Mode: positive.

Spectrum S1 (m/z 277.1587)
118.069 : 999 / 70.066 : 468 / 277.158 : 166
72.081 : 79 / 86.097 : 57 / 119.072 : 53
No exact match. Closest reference: Met-Leu, CSCCC(N)C(=O)NC(CC(C)C)C(=O)O ([M+H]+ 263.1424), shifted by +14.0157 (+CH2). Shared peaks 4, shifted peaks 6. Formula C12H24N2O3S, [M+H]+. Suggests one more CH2 (methylated form or homolog). The scaffold is a hypothesis. It comes off at 127 s.
Annotated peaks: 277.158: C12H25N2O3S+ (precursor) | 118.069: C5H12NS+ | 86.097: C5H12N+ | 70.066: C4H8N+

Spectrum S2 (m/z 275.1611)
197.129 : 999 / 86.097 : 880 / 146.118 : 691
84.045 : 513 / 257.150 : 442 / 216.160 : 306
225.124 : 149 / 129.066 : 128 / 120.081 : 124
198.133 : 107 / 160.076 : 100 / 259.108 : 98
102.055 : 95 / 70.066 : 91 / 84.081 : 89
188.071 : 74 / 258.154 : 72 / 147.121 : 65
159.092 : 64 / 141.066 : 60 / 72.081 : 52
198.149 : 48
C12H23N2O5+; most likely C12H22N2O5 as [M+H]+. No structure assigned. Likely class: Carboxylic acids and derivatives. It comes off at 135 s.
Annotated peaks: 257.150: C12H21N2O4+ (H2O lost) | 225.124: C11H17N2O3+ (CH6O2 lost) | 216.160: C11H22NO3+ (CHNO2 lost) | 198.149: C11H20NO2+ (CH3NO3 lost) | 197.129: C10H17N2O2+ (C2H6O3 lost) | 160.076: C10H10NO+ | 159.092: C10H11N2+ | 146.118: C7H16NO2+ | 141.066: C6H9N2O2+ | 129.066: C5H9N2O2+ | 120.081: C8H10N+ | 102.055: C4H8NO2+ | 86.097: C5H12N+ | 84.081: C5H10N+ | 84.045: C4H6NO+ | 72.081: C4H10N+ | 70.066: C4H8N+
Chance of each structure for C12H22N2O5 [M+H]+: COC(=O)C(CC(C)C)NC(=O)C(N)CCC(=O)O (in silico) 18% | other 82%

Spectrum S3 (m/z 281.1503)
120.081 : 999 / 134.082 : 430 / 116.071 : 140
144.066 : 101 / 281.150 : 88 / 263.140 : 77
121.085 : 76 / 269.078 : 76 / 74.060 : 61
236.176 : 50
C14H21N2O4+; most likely C14H20N2O4 as [M+H]+. No structure assigned. Likely class: Carboxylic acids and derivatives. It comes off at 118 s.
Annotated peaks: 281.150: C14H21N2O4+ (precursor) | 263.140: C14H19N2O3+ (H2O lost) | 144.066: C6H10NO3+ | 134.082: C5H12NO3+ | 120.081: C8H10N+ | 116.071: C5H10NO2+ | 74.060: C3H8NO+
Chance of each structure for C14H20N2O4 [M+H]+: COC(=O)C(NC(=O)C(N)Cc1ccccc1)C(C)O (in silico) 21% | other 79%

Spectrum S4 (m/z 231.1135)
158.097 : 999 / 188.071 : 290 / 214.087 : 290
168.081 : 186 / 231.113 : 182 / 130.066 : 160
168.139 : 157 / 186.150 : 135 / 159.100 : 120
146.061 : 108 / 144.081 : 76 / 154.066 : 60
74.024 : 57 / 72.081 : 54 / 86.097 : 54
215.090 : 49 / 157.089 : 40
Tetrahydroharman-3-carboxylic acid, C13H14N2O2, [M+H]+, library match (level 2). SMILES CC1NC(C(=O)O)Cc2c1[nH]c1ccccc21. It comes off at 139 s.
Annotated peaks: 231.113: C13H15N2O2+ (precursor) | 214.087: C13H12NO2+ (NH3 lost) | 188.071: C11H10NO2+ (C2H5N lost) | 168.081: C12H10N+ (CH5NO2 lost) | 158.097: C11H12N+ (C2H3NO2 lost) | 154.066: C11H8N+ (C2H7NO2 lost) | 146.061: C9H8NO+ (C4H7NO lost) | 144.081: C10H10N+ (C3H5NO2 lost) | 130.066: C9H8N+ indolylmethyl (quinolinium) | 74.024: C2H4NO2+

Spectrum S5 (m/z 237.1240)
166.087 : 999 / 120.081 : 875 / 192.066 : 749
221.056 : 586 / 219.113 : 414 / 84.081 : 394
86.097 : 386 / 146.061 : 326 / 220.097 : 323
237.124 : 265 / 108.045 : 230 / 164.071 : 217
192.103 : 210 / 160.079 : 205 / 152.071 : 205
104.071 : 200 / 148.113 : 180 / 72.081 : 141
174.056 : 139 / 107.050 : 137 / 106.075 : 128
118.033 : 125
C12H17N2O3+; most likely C12H16N2O3 as [M+H]+. No structure assigned. It comes off at 106 s.
Annotated peaks: 237.124: C12H17N2O3+ (precursor) | 220.097: C12H14NO3+ (NH3 lost) | 219.113: C12H15N2O2+ (H2O lost) | 192.103: C11H14NO2+ (CH3NO lost) | 192.066: C10H10NO3+ (C2H7N lost) | 174.056: C10H8NO2+ (C2H9NO lost) | 166.087: C9H12NO2+ (C3H5NO lost) | 164.071: C9H10NO2+ (C3H7NO lost) | 152.071: C8H10NO2+ (C4H7NO lost) | 148.113: C10H14N+ (C2H3NO3 lost) | 146.061: C9H8NO+ (C3H9NO2 lost) | 120.081: C8H10N+ | 108.045: C6H6NO+ | 107.050: C7H7O+ | 104.071: C4H10NO2+ | 86.097: C5H12N+ | 84.081: C5H10N+ | 72.081: C4H10N+

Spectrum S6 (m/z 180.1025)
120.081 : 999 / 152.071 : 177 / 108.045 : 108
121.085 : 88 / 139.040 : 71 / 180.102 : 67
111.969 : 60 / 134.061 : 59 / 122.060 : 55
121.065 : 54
C10H14NO2+; most likely C10H13NO2 as [M+H]+. No structure assigned. It comes off at 95 s.
Annotated peaks: 180.102: C10H14NO2+ (precursor) | 152.071: C8H10NO2+ (C2H4 lost) | 134.061: C8H8NO+ (C2H6O lost) | 122.060: C7H8NO+ (C3H6O lost) | 121.065: C8H9O+ (C2H5NO lost) | 120.081: C8H10N+ (C2H4O2 lost) | 108.045: C6H6NO+ (C4H8O lost)
Chance of each structure for C10H13NO2 [M+H]+: N-[4-(2-hydroxyethyl)phenyl]acetamide, CC(=O)Nc1ccc(CCO)cc1 6% | Methyl l-phenylalaninate, COC(=O)C(N)Cc1ccccc1 4% | other 90%

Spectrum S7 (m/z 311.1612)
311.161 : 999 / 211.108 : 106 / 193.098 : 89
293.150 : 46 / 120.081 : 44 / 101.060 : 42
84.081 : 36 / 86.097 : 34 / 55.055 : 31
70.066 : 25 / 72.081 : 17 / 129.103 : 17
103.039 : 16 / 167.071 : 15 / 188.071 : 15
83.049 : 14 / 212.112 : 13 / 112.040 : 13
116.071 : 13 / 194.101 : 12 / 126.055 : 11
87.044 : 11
C15H23N2O5+ fits the precursor and fragments; [M+H]+ of C15H22N2O5. Structure not assigned. It comes off at 137 s.
Annotated peaks: 311.161: C15H23N2O5+ (precursor) | 293.150: C15H21N2O4+ (H2O lost) | 211.108: C10H15N2O3+ | 193.098: C10H13N2O2+ | 167.071: C9H11O3+ | 129.103: C6H13N2O+ | 126.055: C6H8NO2+ | 120.081: C8H10N+ | 116.071: C5H10NO2+ | 112.040: C5H6NO2+ | 103.039: C4H7O3+ | 101.060: C5H9O2+ | 87.044: C4H7O2+ | 86.097: C5H12N+ | 84.081: C5H10N+ | 83.049: C5H7O+ | 72.081: C4H10N+ | 70.066: C4H8N+ | 55.055: C4H7+

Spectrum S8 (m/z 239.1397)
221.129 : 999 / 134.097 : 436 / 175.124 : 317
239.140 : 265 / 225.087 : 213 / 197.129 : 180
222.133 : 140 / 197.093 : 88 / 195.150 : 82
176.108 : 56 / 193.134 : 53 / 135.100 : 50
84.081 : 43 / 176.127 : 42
Composition C12H19N2O3+; not identified further. It comes off at 137 s.
Annotated peaks: 239.140: C12H19N2O3+ (precursor) | 221.129: C12H17N2O2+ (H2O lost) | 197.129: C10H17N2O2+ (C2H2O lost) | 197.093: C9H13N2O3+ (C3H6 lost) | 195.150: C11H19N2O+ (CO2 lost) | 193.134: C11H17N2O+ (CH2O2 lost) | 176.108: C11H14NO+ (CH5NO2 lost) | 175.124: C11H15N2+ (CH2O2 + H2O lost) | 134.097: C9H12N+ | 84.081: C5H10N+

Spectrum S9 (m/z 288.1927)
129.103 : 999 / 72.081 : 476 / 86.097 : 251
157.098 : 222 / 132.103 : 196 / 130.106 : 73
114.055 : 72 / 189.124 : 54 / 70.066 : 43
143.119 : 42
C13H26N3O4+; most likely C13H25N3O4 as [M+H]+. No structure assigned. Likely class: Carboxylic acids and derivatives. It comes off at 133 s.
Annotated peaks: 189.124: C8H17N2O3+ (C5H9NO lost) | 157.098: C7H13N2O2+ | 143.119: C7H15N2O+ | 132.103: C6H14NO2+ | 129.103: C6H13N2O+ | 114.055: C5H8NO2+ | 86.097: C5H12N+ | 72.081: C4H10N+ | 70.066: C4H8N+
Chance of each structure for C13H25N3O4 [M+H]+: Gly-Val-Leu, CC(C)CC(NC(=O)C(NC(=O)CN)C(C)C)C(=O)O 32% | Gly-Val-Ile, CCC(C)C(NC(=O)C(NC(=O)CN)C(C)C)C(=O)O 7% | other 61%

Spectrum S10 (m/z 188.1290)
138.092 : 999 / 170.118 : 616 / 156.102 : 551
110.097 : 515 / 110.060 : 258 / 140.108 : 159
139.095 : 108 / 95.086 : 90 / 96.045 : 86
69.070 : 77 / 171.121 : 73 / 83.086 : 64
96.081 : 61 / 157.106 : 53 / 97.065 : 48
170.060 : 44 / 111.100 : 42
C9H18NO3+; most likely C9H17NO3 as [M+H]+. No structure assigned. It comes off at 130 s.
Annotated peaks: 170.118: C9H16NO2+ (H2O lost) | 156.102: C8H14NO2+ (CH4O lost) | 140.108: C8H14NO+ (CH4O2 lost) | 138.092: C8H12NO+ (CH6O2 lost) | 110.097: C7H12N+ (C2H6O3 lost) | 110.060: C6H8NO+ (C3H10O2 lost) | 97.065: C6H9O+ (C3H9NO2 lost) | 96.081: C6H10N+ (C3H8O3 lost) | 96.045: C5H6NO+ (C4H12O2 lost) | 95.086: C7H11+ (C2H7NO3 lost) | 83.086: C6H11+ | 69.070: C5H9+

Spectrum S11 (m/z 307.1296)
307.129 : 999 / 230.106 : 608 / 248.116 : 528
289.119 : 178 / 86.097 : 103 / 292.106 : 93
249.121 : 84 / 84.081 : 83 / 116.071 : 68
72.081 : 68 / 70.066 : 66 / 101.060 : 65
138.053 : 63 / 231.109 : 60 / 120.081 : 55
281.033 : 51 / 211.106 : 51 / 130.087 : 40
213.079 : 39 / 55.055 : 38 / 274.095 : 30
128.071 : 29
Tentative composition C15H19N2O5+. It comes off at 100 s.
Annotated peaks: 307.129: C15H19N2O5+ (precursor) | 292.106: C14H16N2O5+• | 289.119: C15H17N2O4+ (H2O lost) | 248.116: C13H16N2O3+• | 230.106: C13H14N2O2+• | 130.087: C6H12NO2+ | 128.071: C6H10NO2+ | 120.081: C8H10N+ | 116.071: C5H10NO2+ | 101.060: C5H9O2+ | 86.097: C5H12N+ | 84.081: C5H10N+ | 72.081: C4H10N+ | 70.066: C4H8N+ | 55.055: C4H7+

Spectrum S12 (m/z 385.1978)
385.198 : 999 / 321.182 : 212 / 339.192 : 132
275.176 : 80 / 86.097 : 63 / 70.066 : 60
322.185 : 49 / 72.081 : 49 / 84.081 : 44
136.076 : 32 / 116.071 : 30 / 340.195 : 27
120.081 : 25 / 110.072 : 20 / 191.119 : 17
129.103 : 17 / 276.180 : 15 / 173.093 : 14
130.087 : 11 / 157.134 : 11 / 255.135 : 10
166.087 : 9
C18H29N2O7+ fits the precursor and fragments; [M+H]+ of C18H28N2O7. Structure not assigned. It comes off at 127 s.
Annotated peaks: 385.198: C18H29N2O7+ (precursor) | 339.192: C17H27N2O5+ (CH2O2 lost) | 321.182: C17H25N2O4+ (CH2O2 + H2O lost) | 275.176: C16H23N2O2+ | 255.135: C12H19N2O4+ | 191.119: C11H15N2O+ | 173.093: C7H13N2O3+ | 166.087: C9H12NO2+ | 157.134: C8H17N2O+ | 136.076: C8H10NO+ | 130.087: C6H12NO2+ | 129.103: C6H13N2O+ | 120.081: C8H10N+ | 116.071: C5H10NO2+ | 86.097: C5H12N+ | 84.081: C5H10N+ | 72.081: C4H10N+ | 70.066: C4H8N+

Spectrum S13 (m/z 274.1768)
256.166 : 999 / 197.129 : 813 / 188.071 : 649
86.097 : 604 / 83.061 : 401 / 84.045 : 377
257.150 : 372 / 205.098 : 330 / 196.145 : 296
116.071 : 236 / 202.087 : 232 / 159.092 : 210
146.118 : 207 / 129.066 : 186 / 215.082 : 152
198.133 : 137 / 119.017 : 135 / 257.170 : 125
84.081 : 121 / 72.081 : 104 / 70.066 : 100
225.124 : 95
C12H24N3O4+; most likely C12H23N3O4 as [M+H]+. No structure assigned. Likely class: Carboxylic acids and derivatives. It comes off at 120 s.
Annotated peaks: 257.150: C12H21N2O4+ (NH3 lost) | 256.166: C12H22N3O3+ (H2O lost) | 225.124: C11H17N2O3+ (CH7NO lost) | 197.129: C10H17N2O2+ (C2H7NO2 lost) | 196.145: C10H18N3O+ (C2H6O3 lost) | 159.092: C10H11N2+ | 146.118: C7H16NO2+ | 129.066: C5H9N2O2+ | 116.071: C5H10NO2+ | 86.097: C5H12N+ | 84.081: C5H10N+ | 84.045: C4H6NO+ | 83.061: C4H7N2+ | 72.081: C4H10N+ | 70.066: C4H8N+

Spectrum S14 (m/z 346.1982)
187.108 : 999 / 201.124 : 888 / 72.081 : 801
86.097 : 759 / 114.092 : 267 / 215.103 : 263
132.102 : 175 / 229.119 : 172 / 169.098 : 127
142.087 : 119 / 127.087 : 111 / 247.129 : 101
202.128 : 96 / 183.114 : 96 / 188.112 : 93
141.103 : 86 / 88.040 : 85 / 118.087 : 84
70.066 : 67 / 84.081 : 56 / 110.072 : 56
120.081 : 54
C15H28N3O6+; most likely C15H27N3O6 as [M+H]+. No structure assigned. Likely class: Polypeptides. It comes off at 135 s.
Annotated peaks: 247.129: C10H19N2O5+ (C5H9NO lost) | 229.119: C10H17N2O4+ | 215.103: C9H15N2O4+ | 201.124: C9H17N2O3+ | 187.108: C8H15N2O3+ | 183.114: C9H15N2O2+ | 169.098: C8H13N2O2+ | 142.087: C7H12NO2+ | 141.103: C7H13N2O+ | 132.102: C6H14NO2+ | 127.087: C6H11N2O+ | 120.081: C8H10N+ | 118.087: C5H12NO2+ | 114.092: C6H12NO+ | 110.072: C5H8N3+ | 88.040: C3H6NO2+ | 86.097: C5H12N+ | 84.081: C5H10N+ | 72.081: C4H10N+ | 70.066: C4H8N+
Chance of each structure for C15H27N3O6 [M+H]+: Val-Asp-Ile, CCC(C)C(NC(=O)C(CC(=O)O)NC(=O)C(N)C(C)C)C(=O)O 9% | Val-Asp-Leu, CC(C)CC(NC(=O)C(CC(=O)O)NC(=O)C(N)C(C)C)C(=O)O 7% | other 84%

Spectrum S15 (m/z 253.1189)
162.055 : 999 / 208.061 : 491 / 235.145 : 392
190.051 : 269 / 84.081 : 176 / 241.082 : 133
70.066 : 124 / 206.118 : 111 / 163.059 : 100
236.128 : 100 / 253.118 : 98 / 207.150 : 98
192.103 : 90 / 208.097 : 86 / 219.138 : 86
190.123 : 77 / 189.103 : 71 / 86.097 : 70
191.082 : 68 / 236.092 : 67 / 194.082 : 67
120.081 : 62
Composition C12H17N2O4+; not identified further. It comes off at 113 s.
Annotated peaks: 253.118: C12H17N2O4+ (precursor) | 236.092: C12H14NO4+ (NH3 lost) | 208.097: C11H14NO3+ (CH3NO lost) | 208.061: C10H10NO4+ (C2H7N lost) | 194.082: C10H12NO3+ (C2H5NO lost) | 192.103: C11H14NO2+ (CH3NO2 lost) | 191.082: C10H11N2O2+ (C2H6O2 lost) | 190.051: C10H8NO3+ (C2H9NO lost) | 189.103: C11H13N2O+ (CH2O2 + H2O lost) | 162.055: C9H8NO2+ (C3H9NO2 lost) | 120.081: C8H10N+ | 86.097: C5H12N+ | 84.081: C5H10N+ | 70.066: C4H8N+

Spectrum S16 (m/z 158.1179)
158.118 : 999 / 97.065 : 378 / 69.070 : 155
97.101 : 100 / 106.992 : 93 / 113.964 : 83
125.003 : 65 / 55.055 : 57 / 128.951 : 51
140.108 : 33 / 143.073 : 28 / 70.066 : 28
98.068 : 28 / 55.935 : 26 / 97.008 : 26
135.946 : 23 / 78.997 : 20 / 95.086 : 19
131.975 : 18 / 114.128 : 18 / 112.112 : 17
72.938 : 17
Composition C8H16NO2+; not identified further. It comes off at 124 s.
Annotated peaks: 158.118: C8H16NO2+ (precursor) | 140.108: C8H14NO+ (H2O lost) | 114.128: C7H16N+ (CO2 lost) | 112.112: C7H14N+ (CH2O2 lost) | 97.101: C7H13+ (CH3NO2 lost) | 97.065: C6H9O+ (C2H7NO lost) | 95.086: C7H11+ (CH5NO2 lost) | 70.066: C4H8N+ (C4H8O2 lost) | 69.070: C5H9+ (C3H7NO2 lost) | 55.055: C4H7+

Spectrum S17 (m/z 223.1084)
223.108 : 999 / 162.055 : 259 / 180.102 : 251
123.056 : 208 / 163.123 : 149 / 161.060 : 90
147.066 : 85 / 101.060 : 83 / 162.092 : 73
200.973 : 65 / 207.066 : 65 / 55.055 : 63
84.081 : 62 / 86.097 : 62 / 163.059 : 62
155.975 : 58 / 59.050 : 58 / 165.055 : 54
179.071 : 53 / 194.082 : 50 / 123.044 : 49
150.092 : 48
C11H15N2O3+; most likely C11H15N2O3 as [M]+. No structure assigned. It comes off at 118 s.
Annotated peaks: 223.108: C11H15N2O3+ (precursor) | 194.082: C10H12NO3+ (CH3N lost) | 180.102: C10H14NO2+ (HNCO lost) | 179.071: C10H11O3+ (CH4N2 lost) | 165.055: C9H9O3+ (C2H6N2 lost) | 162.092: C10H12NO+ (CH3NO2 lost) | 162.055: C9H8NO2+ (C2H7NO lost) | 161.060: C10H9O2+ (CH6N2O lost) | 150.092: C9H12NO+ (C2H3NO2 lost) | 123.056: C6H7N2O+ | 123.044: C7H7O2+ | 101.060: C5H9O2+ | 86.097: C5H12N+ | 84.081: C5H10N+ | 59.050: C3H7O+ | 55.055: C4H7+
Chance of each structure for C11H15N2O3 [M]+: 5-(3-carbamoylpyridin-1-ium-1-yl)pentanoic acid, NC(=O)c1ccc[n+](CCCCC(=O)O)c1 49% | 5-(4-carbamoylpyridin-1-ium-1-yl)pentanoic acid, NC(=O)c1cc[n+](CCCCC(=O)O)cc1 5% | other 46%

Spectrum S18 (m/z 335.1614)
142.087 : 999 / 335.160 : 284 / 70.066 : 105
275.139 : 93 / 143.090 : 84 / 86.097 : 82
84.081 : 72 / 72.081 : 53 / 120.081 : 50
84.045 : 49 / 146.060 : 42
C17H23N2O5+; most likely C17H22N2O5 as [M+H]+. No structure assigned. It comes off at 105 s.
Annotated peaks: 335.160: C17H23N2O5+ (precursor) | 275.139: C15H19N2O3+ (C2H4O2 lost) | 146.060: C9H8NO+ | 142.087: C7H12NO2+ | 120.081: C8H10N+ | 86.097: C5H12N+ | 84.081: C5H10N+ | 84.045: C4H6NO+ | 72.081: C4H10N+ | 70.066: C4H8N+

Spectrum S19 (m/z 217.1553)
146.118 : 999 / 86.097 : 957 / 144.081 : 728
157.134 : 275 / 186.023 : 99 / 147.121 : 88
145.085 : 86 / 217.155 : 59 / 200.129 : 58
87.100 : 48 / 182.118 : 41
C10H21N2O3+; most likely C10H20N2O3 as [M+H]+. No structure assigned. Likely class: Carboxylic acids and derivatives. It comes off at 118 s.
Annotated peaks: 217.155: C10H21N2O3+ (precursor) | 200.129: C10H18NO3+ (NH3 lost) | 182.118: C10H16NO2+ (H2O + NH3 lost) | 157.134: C8H17N2O+ (C2H4O2 lost) | 146.118: C7H16NO2+ (C3H5NO lost) | 86.097: C5H12N+
Chance of each structure for C10H20N2O3 [M+H]+: COC(=O)C(CC(C)C)NC(=O)C(C)N (in silico) 7% | CCC(C)C(NC(=O)C(C)N)C(=O)OC (in silico) 3% | other 90%

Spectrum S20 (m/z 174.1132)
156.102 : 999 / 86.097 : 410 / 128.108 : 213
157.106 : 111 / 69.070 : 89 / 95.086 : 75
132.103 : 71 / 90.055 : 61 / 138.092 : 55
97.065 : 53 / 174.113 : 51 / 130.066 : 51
C8H16NO3+; most likely C8H15NO3 as [M+H]+. No structure assigned. It comes off at 136 s.
Annotated peaks: 174.113: C8H16NO3+ (precursor) | 156.102: C8H14NO2+ (H2O lost) | 138.092: C8H12NO+ (2 H2O lost) | 132.103: C6H14NO2+ (C2H2O lost) | 128.108: C7H14NO+ (CH2O2 lost) | 97.065: C6H9O+ (C2H7NO2 lost) | 95.086: C7H11+ (CH5NO3 lost) | 90.055: C3H8NO2+ (C5H8O lost) | 86.097: C5H12N+ (C3H4O3 lost) | 69.070: C5H9+
Chance of each structure for C8H15NO3 [M+H]+: N-acetyl-l-leucine, CC(=O)NC(CC(C)C)C(=O)O 8% | acetyl (2S,3S)-2-amino-3-methylpentanoate, CCC(C)C(N)C(=O)OC(C)=O 4% | N-Acetyl-allo-isoleucine, CCC(C)C(NC(C)=O)C(=O)O 4% | N-acetyl-d-norleucine, CCCCC(NC(C)=O)C(=O)O 3% | other 81%

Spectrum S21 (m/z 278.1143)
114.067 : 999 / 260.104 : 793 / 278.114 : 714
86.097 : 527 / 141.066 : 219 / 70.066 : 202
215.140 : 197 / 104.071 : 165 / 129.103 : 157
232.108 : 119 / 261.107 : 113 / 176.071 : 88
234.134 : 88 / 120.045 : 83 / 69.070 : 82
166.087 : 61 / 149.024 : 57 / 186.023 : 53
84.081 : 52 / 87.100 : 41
Composition C13H16N3O4+; not identified further. It comes off at 104 s.
Annotated peaks: 278.114: C13H16N3O4+ (precursor) | 260.104: C13H14N3O3+ (H2O lost) | 232.108: C12H14N3O2+ (CH2O2 lost) | 176.071: C10H10NO2+ | 166.087: C9H12NO2+ | 149.024: C8H5O3+ | 141.066: C6H9N2O2+ | 120.045: C7H6NO+ | 114.067: C4H8N3O+ | 104.071: C4H10NO2+ | 86.097: C5H12N+ | 84.081: C5H10N+ | 70.066: C4H8N+ | 69.070: C5H9+

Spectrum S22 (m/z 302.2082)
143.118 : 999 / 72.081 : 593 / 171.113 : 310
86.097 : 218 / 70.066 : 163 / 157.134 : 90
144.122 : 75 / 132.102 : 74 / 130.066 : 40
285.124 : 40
C14H28N3O4+; most likely C14H27N3O4 as [M+H]+. No structure assigned. It comes off at 129 s.
Annotated peaks: 171.113: C8H15N2O2+ | 157.134: C8H17N2O+ | 143.118: C7H15N2O+ | 132.102: C6H14NO2+ | 130.066: C9H8N+ | 86.097: C5H12N+ | 72.081: C4H10N+ | 70.066: C4H8N+
Chance of each structure for C14H27N3O4 [M+H]+: Ala-Val-Ile, CCC(C)C(NC(=O)C(NC(=O)C(C)N)C(C)C)C(=O)O 18% | Ala-Val-Leu, CC(C)CC(NC(=O)C(NC(=O)C(C)N)C(C)C)C(=O)O 12% | other 70%

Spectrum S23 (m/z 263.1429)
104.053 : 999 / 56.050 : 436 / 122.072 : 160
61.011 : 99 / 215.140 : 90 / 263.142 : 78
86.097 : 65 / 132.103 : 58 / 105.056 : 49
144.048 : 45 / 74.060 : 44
C11H23N2O3S+; most likely C11H22N2O3S as [M+H]+. No structure assigned. Likely class: Carboxylic acids and derivatives. It comes off at 113 s.
Annotated peaks: 263.142: C11H23N2O3S+ (precursor) | 215.140: C10H19N2O3+ (CH4S lost) | 144.048: C6H10NOS+ | 132.103: C6H14NO2+ | 104.053: C4H10NS+ | 86.097: C5H12N+ | 74.060: C3H8NO+ | 61.011: C2H5S+ | 56.050: C3H6N+
Chance of each structure for C11H22N2O3S [M+H]+: methionylisoleucine, CCC(C)C(NC(=O)C(N)CCSC)C(=O)O 30% | Met-Leu, CSCCC(N)C(=O)NC(CC(C)C)C(=O)O 17% | other 53%

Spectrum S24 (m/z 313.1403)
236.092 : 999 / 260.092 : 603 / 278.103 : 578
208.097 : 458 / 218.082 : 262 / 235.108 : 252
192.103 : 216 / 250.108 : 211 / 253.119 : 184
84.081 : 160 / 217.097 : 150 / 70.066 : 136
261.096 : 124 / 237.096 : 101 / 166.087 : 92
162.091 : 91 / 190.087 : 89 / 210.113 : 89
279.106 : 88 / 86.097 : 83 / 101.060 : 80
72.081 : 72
C14H21N2O6+; most likely C14H20N2O6 as [M+H]+. No structure assigned. It comes off at 111 s.
Annotated peaks: 278.103: C14H16NO5+ (H2O + NH3 lost) | 260.092: C14H14NO4+ (2 H2O + NH3 lost) | 253.119: C12H17N2O4+ (C2H4O2 lost) | 250.108: C13H16NO4+ (CH5NO2 lost) | 236.092: C12H14NO4+ (C2H7NO2 lost) | 235.108: C12H15N2O3+ (C2H6O3 lost) | 218.082: C12H12NO3+ (C2H9NO3 lost) | 217.097: C12H13N2O2+ (C2H8O4 lost) | 210.113: C11H16NO3+ | 208.097: C11H14NO3+ | 192.103: C11H14NO2+ | 190.087: C11H12NO2+ | 166.087: C9H12NO2+ | 162.091: C10H12NO+ | 101.060: C5H9O2+ | 86.097: C5H12N+ | 84.081: C5H10N+ | 72.081: C4H10N+ | 70.066: C4H8N+

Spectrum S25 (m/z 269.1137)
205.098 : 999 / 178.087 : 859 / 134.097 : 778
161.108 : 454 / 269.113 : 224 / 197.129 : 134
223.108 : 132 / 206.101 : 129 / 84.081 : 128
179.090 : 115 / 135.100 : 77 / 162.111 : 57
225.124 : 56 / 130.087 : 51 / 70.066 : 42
C12H17N2O5+; most likely C12H16N2O5 as [M+H]+. No structure assigned. Likely class: Carboxylic acids and derivatives. It comes off at 123 s.
Annotated peaks: 269.113: C12H17N2O5+ (precursor) | 225.124: C11H17N2O3+ (CO2 lost) | 223.108: C11H15N2O3+ (CH2O2 lost) | 205.098: C11H13N2O2+ (CH2O2 + H2O lost) | 197.129: C10H17N2O2+ (C2O3 lost) | 178.087: C10H12NO2+ (C2H5NO3 lost) | 161.108: C10H13N2+ | 134.097: C9H12N+ | 130.087: C6H12NO2+ | 84.081: C5H10N+ | 70.066: C4H8N+
Chance of each structure for C12H16N2O5 [M+H]+: NC(CCCCn1c(C=O)ccc1C(=O)O)C(=O)O (in silico) 18% | other 82%

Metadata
Species: Homo sapiens
Acquired on: Q Exactive
Run details: material: feces; method: Q Exactive, C18 reverse phase, positive mode; treatment: omnivore diet; extract: methanol-water (1:1); material form: lyophilized
Dataset: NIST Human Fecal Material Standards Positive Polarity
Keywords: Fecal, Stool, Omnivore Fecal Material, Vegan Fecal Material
